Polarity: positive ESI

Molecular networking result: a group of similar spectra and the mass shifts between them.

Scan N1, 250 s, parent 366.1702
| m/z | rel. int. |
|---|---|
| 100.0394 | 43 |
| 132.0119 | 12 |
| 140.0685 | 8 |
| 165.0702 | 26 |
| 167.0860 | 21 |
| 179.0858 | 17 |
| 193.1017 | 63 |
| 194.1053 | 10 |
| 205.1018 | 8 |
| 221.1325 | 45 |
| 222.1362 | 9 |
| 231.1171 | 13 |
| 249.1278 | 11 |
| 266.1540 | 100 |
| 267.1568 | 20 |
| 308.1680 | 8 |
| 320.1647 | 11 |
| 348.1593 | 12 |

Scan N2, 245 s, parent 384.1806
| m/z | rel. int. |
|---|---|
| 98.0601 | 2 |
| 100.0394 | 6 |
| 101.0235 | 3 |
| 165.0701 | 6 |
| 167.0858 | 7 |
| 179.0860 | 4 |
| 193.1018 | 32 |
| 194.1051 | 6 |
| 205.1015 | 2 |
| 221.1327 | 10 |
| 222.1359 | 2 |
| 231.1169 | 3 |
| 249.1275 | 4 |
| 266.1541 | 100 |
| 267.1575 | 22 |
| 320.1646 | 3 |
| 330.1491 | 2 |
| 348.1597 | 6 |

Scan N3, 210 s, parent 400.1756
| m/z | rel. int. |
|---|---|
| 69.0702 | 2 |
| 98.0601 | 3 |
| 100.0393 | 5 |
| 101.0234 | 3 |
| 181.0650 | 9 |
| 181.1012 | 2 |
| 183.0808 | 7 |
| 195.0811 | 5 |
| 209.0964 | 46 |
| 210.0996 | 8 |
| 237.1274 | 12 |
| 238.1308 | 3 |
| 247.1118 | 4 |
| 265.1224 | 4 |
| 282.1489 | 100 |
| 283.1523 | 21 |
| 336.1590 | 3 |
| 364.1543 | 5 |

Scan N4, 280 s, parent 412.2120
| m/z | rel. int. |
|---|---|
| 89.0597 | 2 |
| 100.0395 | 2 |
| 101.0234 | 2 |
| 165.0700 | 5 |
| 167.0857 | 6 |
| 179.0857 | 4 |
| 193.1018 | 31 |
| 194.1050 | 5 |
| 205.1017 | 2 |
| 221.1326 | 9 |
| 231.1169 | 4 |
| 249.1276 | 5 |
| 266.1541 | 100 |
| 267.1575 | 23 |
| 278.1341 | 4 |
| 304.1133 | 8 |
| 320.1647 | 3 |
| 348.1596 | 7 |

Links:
N3 vs N2: delta m/z 15.9949, +O
N4 vs N2: delta m/z 28.0314, +C2H4
N2 vs N1: delta m/z 18.0105, +H2O

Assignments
N2: Assigned ions: 266.1541 C18H20NO+, 193.1018 C15H13+. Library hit: Sacubitrilat; C22H25NO5; [M+H]+; CC(CC(Cc1ccc(-c2ccccc2)cc1)NC(=O)CCC(=O)O)C(=O)O. No standard was run, so an isomer is possible. Belongs to Benzenoids / Benzene and substituted derivatives.
N3: Ion C22H26NO6+, likely [M+H]+ of C22H25NO6; structure open. Likely class: Benzene and substituted derivatives.
N4: Assigned ions: 266.1541 C18H20NO+, 221.1326 C17H17+, 193.1018 C15H13+. Putatively Sacubitril (C24H29NO5, [M+H]+): C(C(Cc1ccc(-c2ccccc2)cc1)NC(=O)CCC(=O)O)C(C)C(=O)OCC. Belongs to Benzenoids > Benzene and substituted derivatives.
N1: The ion is C22H24NO4+.
